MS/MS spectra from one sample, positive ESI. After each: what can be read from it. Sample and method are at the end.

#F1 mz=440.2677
99.0077:33[C4H3O3+] 101.0234:12[C4H5O3+] 113.1323:2 117.0182:8[C4H5O4+] 180.9803:45[C4H5O6S+] 198.9908:100[C4H7O7S+]
Formula C20H38O7S, ion [M+NH4]+. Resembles Docusate (CCCCC(CC)COC(=O)CC(C(=O)OCC(CC)CCCC)S(=O)(=O)O) but not peak for peak; possibly an isomer. Compound class: Fatty Acyls. tR 8.8 min.

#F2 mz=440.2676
99.0078:39[C4H3O3+] 101.0235:16[C4H5O3+] 113.1324:2 117.0184:9[C4H5O4+] 180.9803:49[C4H5O6S+] 198.9908:100[C4H7O7S+] 371.1950:2
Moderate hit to Docusate, CCCCC(CC)COC(=O)CC(C(=O)OCC(CC)CCCC)S(=O)(=O)O; C20H38O7S as [M+NH4]+. The formula is firmer than the structure. Class: Lipids and lipid-like molecules / Fatty Acyls. tR 9.2 min.

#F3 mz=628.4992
83.0857:4[C6H11+] 85.1013:16[C6H13+] 87.0442:7[C4H7O2+] 89.0598:100[C4H9O2+] 97.1013:6[C7H13+] 111.1170:3 117.0910:7[C6H13O2+] 131.0704:2 133.0860:53[C6H13O3+] 177.1122:15[C8H17O4+] 221.1384:3 285.2790:5[C18H37O2+] 329.3051:3 415.2541:2 611.4735:4[C32H67O10+]
Composition C32H70NO10+; not identified further. Likely class: Organooxygen compounds. Confidence 0.99. tR 9.6 min.

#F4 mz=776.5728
85.1013:16[C6H13+] 87.0442:14[C4H7O2+] 89.0598:100[C4H9O2+] 97.1013:4 111.1169:2 117.0911:11[C6H13O2+] 131.0703:4 133.0860:48[C6H13O3+] 175.0965:2 177.1122:12[C8H17O4+] 213.2215:2 221.1387:2 257.2477:4[C16H33O2+] 301.2734:2
Likely formula C38H78O14 ([M+NH4]+, ion C38H82NO14+). Likely class: Organooxygen compounds. Confidence 0.91. tR 10.2 min.
Candidates for C38H78O14 [M+NH4]+, with the chance of each: CCCCCCCCCCCCOCCOCCOCCOCCOCCOCCOCCOCCOCCOCCOCCOCCOCCO 0.30; not listed 0.70

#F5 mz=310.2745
79.0544:11[C6H7+] 81.0701:41[C6H9+] 85.0649:13[C5H9O+] 93.0700:18[C7H9+] 95.0856:48[C7H11+] 107.0856:18[C8H11+] 109.1013:26[C8H13+] 113.0962:18[C7H13O+] 121.1013:15[C9H13+] 123.1168:14[C9H15+] 124.1122:12[C8H14N+] 127.1119:9[C8H15O+] 135.1169:12[C10H15+] 149.1326:10[C11H17+] 260.2376:10[C18H30N+] 261.2216:20[C18H29O+] 278.2480:59[C18H32NO+] 310.2749:100[C19H36NO2+ (precursor)]
Composition C19H36NO2+; not identified further. Confidence 0.99. tR 10.4 min.

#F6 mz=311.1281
81.0701:2[C6H9+] 95.0855:3[C7H11+] 105.0335:7 194.0729:6 223.0758:5[C15H11O2+] 223.1117:3 233.0971:2[C17H13O+] 237.0912:22[C16H13O2+] 251.1068:40[C17H15O2+] 252.1144:4 264.0785:5 279.1018:25[C18H15O3+] 279.2558:2 283.1331:100[C18H19O3+] 311.1281:32[C19H19O4+ (precursor)]
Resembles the [M+H-H2O]+ spectrum of 1-[2-(1,3-benzodioxol-5-yl)-3-methyl-1-benzofuran-5-yl]propane-1,2-diol (Cc1c(-c2ccc3c(c2)OCO3)oc2ccc(C(O)C(C)O)cc12, m/z 309.1121); the precursor differs by +H2. That gives C19H19O4+. The link is tentative. tR 10.4 min.

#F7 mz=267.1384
95.0856:2 98.9844:5 109.1015:3 133.0652:2 161.0599:100[C10H9O2+] 238.0990:15[C16H14O2+•] 249.1280:12[C18H17O+] 267.1383:69[C18H19O2+ (precursor)]
Composition C18H19O2+; not identified further. Confidence 0.99. tR 10.5 min.

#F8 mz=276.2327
93.0701:25[C7H9+] 105.0699:33[C8H9+] 107.0856:26[C8H11+] 119.0856:96[C9H11+] 121.1015:29[C9H13+] 133.1012:32[C10H13+] 135.1169:34[C10H15+] 145.1013:49[C11H13+] 147.1170:37[C11H15+] 149.1326:23[C11H17+] 159.1171:72[C12H15+] 161.1328:40[C12H17+] 173.1328:26[C13H17+] 175.1482:28[C13H19+] 185.1327:24 241.1953:66[C18H25+] 259.2059:100[C18H27O+] 276.2323:78[C18H30NO+ (precursor)]
Composition C18H30NO+; not identified further. Confidence 0.99. tR 10.5 min.

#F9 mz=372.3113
81.0702:62[C6H9+] 83.0858:82[C6H11+] 95.0856:78[C7H11+] 97.1013:100[C7H13+] 107.0856:18[C8H11+] 109.1013:54[C8H13+] 111.1170:48[C8H15+] 121.1014:39[C9H13+] 123.1168:27[C9H15+] 133.1013:22[C10H13+] 135.1170:19[C10H15+] 292.0457:17 292.2728:21 309.2982:37 319.2991:54 337.3098:18 354.3390:29 355.3208:26
Likely formula C21H38O4 ([M+NH4]+, ion C21H42NO4+). Likely class: Fatty Acyls. Confidence 0.86. tR 10.5 min.

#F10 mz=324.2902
81.0701:70[C6H9+] 83.0858:13[C6H11+] 85.1017:7[C6H13+] 93.0699:11[C7H9+] 95.0856:73[C7H11+] 97.1013:11[C7H13+] 107.0855:9[C8H11+] 109.1013:54[C8H13+] 121.1013:14[C9H13+] 123.1170:21[C9H15+] 125.0962:9[C8H13O+] 135.1167:10[C10H15+] 137.1324:9[C10H17+] 147.1170:10[C11H15+] 149.1332:7[C11H17+] 289.2534:15[C20H33O+] 307.2633:100[C20H35O2+] 324.2907:16[C20H38NO2+ (precursor)]
Composition C20H38NO2+; not identified further. Confidence 1.00. tR 10.7 min.

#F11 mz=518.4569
81.0701:3 83.0857:28[C6H11+] 91.0544:4[C7H7+] 93.0699:11[C7H9+] 95.0856:15[C7H11+] 109.1012:6[C8H13+] 119.0856:29[C9H11+] 121.1012:4 136.1122:17[C9H14N+] 137.0962:14[C9H13O+] 139.1117:3 154.1228:100[C9H16NO+] 155.1067:9[C9H15O2+] 247.2423:3 265.2524:3 282.2795:20[C18H36NO+] 418.3684:12[C27H48NO2+] 436.3788:3
Composition C33H60NO3+; not identified further. Confidence 0.98. tR 11.0 min.

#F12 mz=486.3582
81.0701:7[C6H9+] 91.0544:10[C7H7+] 95.0856:9[C7H11+] 109.1012:9[C8H13+] 131.0855:7[C10H11+] 145.1015:10[C11H13+] 161.1323:10[C12H17+] 187.1487:21[C14H19+] 189.0545:10[C11H9O3+] 195.1381:16[C12H19O2+] 222.1856:24[C14H24NO+] 245.1176:45[C15H17O3+] 301.1802:79[C19H25O3+] 339.2324:19[C23H31O2+] 357.2425:38[C23H33O3+] 385.2389:9 441.2993:20[C28H41O4+] 486.3588:100[C30H48NO4+ (precursor)]
Composition C30H48NO4+; not identified further. Confidence 0.90. tR 11.4 min.

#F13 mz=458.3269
89.0598:27 97.1012:8[C7H13+] 117.0911:41[C6H13O2+] 133.0861:5 151.0966:42[C6H15O4+] 175.1333:5[C9H19O3+] 189.0549:25[C11H9O3+] 193.1436:51[C9H21O4+] 195.1381:9[C12H19O2+] 217.1231:7[C14H17O2+] 245.1176:75[C15H17O3+] 271.1683:7 301.1801:100[C19H25O3+] 327.2330:10[C22H31O2+] 339.2332:21[C23H31O2+] 357.2426:54[C23H33O3+] 385.2359:7 441.3009:16[C28H41O4+]
Best ion formula, uncertain: C28H44NO4+. Confidence 0.77. tR 11.4 min.

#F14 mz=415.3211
109.1011:5[C8H13+] 111.0807:5[C7H11O+] 123.1171:2 165.1639:2 167.1432:86[C11H19O+] 209.1540:22[C13H21O2+] 217.1221:2 233.1539:100[C15H21O2+] 287.9590:2 315.2325:11[C21H31O2+] 317.2122:4 397.3081:5 415.3222:34[C27H43O3+ (precursor)]
Composition C27H43O3+; not identified further. Confidence 0.96. tR 11.9 min.

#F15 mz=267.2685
79.0546:5[C6H7+] 81.0701:64[C6H9+] 83.0857:34[C6H11+] 85.1014:43[C6H13+] 93.0702:6[C7H9+] 95.0856:100[C7H11+] 97.0762:4 97.1012:39[C7H13+] 98.9847:4 99.0810:7[C6H11O+] 109.1013:53[C8H13+] 111.1173:14[C8H15+] 123.1167:17[C9H15+] 137.1332:7[C10H17+] 151.1483:4[C11H19+] 207.1023:4 226.0973:14 252.1007:4
Composition C18H35O+; not identified further. Likely class: Fatty Acyls. Confidence 1.00. tR 12.1 min.
Candidates for C18H36O2 [M+H-H2O]+, with the chance of each: stearic acid, CCCCCCCCCCCCCCCCCC(=O)O 0.10; not listed 0.90

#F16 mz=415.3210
109.1013:6[C8H13+] 111.0807:5[C7H11O+] 123.1167:3 125.0956:3 167.1432:86[C11H19O+] 209.1538:24[C13H21O2+] 233.1539:100[C15H21O2+] 315.2329:12[C21H31O2+] 317.2130:4 415.3240:25[C27H43O3+ (precursor)]
Composition C27H43O3+; not identified further. Confidence 0.96. tR 12.3 min.

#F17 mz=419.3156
81.0450:8 83.0243:4 85.1013:61[C6H13+] 100.0506:45 101.0599:6[C5H9O2+] 111.0441:12[C6H7O2+] 129.0545:12[C6H9O3+] 130.0582:4 147.0655:8[C6H11O4+] 149.0236:100[C8H5O3+] 154.1231:3 167.0340:6[C8H7O4+] 201.1116:17[C10H17O4+] 202.1157:11 311.2517:3 350.3618:4 377.3731:30 402.2223:5
Likely formula C26H42O4 ([M+H]+, ion C26H43O4+). Likely class: Benzene and substituted derivatives. Confidence 0.98. tR 12.4 min.
Candidates for C26H42O4 [M+H]+, with the chance of each: Diisononyl phthalate, CC(C)CCCCCCOC(=O)c1ccccc1C(=O)OCCCCCCC(C)C 0.25; Bis(3,5,5-trimethylhexyl) phthalate, CC(CCOC(=O)c1ccccc1C(=O)OCCC(C)CC(C)(C)C)CC(C)(C)C 0.08; Dinonyl phthalate, CCCCCCCCCOC(=O)c1ccccc1C(=O)OCCCCCCCCC 0.06; bis(4,5-dimethylheptyl) benzene-1,2-dicarboxylate, CCC(C)C(C)CCCOC(=O)c1ccccc1C(=O)OCCCC(C)C(C)CC 0.04; Octyl decyl phthalate, CCCCCCCCCCOC(=O)c1ccccc1C(=O)OCCCCCCCC 0.04; not listed 0.53

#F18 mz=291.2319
79.0548:4[C6H7+] 81.0701:100[C6H9+] 93.0701:4 95.0856:44[C7H11+] 101.0600:3 109.1016:4[C8H13+] 111.0444:2 119.0859:9[C9H11+] 129.0553:3 137.0962:10[C9H13O+] 137.1326:76[C10H17+] 147.0658:4 155.1067:11[C9H15O2+] 291.2334:6[C19H31O2+ (precursor)]
Likely formula C19H30O2 ([M+H]+, ion C19H31O2+). Confidence 0.76. tR 12.8 min.
Candidates for C19H30O2 [M+H]+, with the chance of each: CC1(C)C2CCC1(C)C(OC1CC(=O)C13CCCCC3)C2 0.25; CC(C)=C1CCC(C(=O)OC2CC3CCC2(C)C3(C)C)C1 0.13; not listed 0.62

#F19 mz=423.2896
109.1012:2[C8H13+] 147.1473:1 163.1121:5[C11H15O+] 165.1277:5[C11H17O+] 187.0758:1[C12H11O2+] 211.1120:2[C15H15O+] 227.1072:8[C15H15O2+] 229.1230:2[C15H17O2+] 245.1534:2[C16H21O2+] 283.1701:13[C19H23O2+] 285.1855:5[C19H25O2+] 311.1648:3[C20H23O3+] 321.2221:2[C23H29O+] 323.2390:2 339.2324:7[C23H31O2+] 367.2274:3[C24H31O3+] 379.2941:1 423.2898:100[C28H39O3+ (precursor)]
Composition C28H39O3+; not identified further. Confidence 0.98. tR 12.9 min.

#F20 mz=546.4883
81.0698:3 83.0856:4 91.0543:5[C7H7+] 93.0700:17[C7H9+] 95.0856:17[C7H11+] 109.1013:8[C8H13+] 119.0857:31[C9H11+] 121.1014:6[C9H13+] 136.1122:57[C9H14N+] 137.0962:22[C9H13O+] 138.1278:9[C9H16N+] 154.1228:100[C9H16NO+] 172.1334:3 265.2165:8[C17H29O2+] 282.2432:13[C17H32NO2+] 282.2783:3 418.3691:5[C27H48NO2+] 546.4874:8[C35H64NO3+ (precursor)]
Composition C35H64NO3+; not identified further. Confidence 0.97. tR 13.0 min.

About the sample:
Source given for the study: environmental samples
Acquired on: Q Exactive
Study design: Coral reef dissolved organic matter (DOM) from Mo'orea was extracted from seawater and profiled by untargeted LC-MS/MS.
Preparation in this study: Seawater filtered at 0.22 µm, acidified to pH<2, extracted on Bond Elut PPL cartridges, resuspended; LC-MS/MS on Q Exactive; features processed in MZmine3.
Method: Q Exactive LC-MS/MS, PPL extract
Material: seawater DOM (PPL extract)
Setting: coral reef, Mo'orea
Study: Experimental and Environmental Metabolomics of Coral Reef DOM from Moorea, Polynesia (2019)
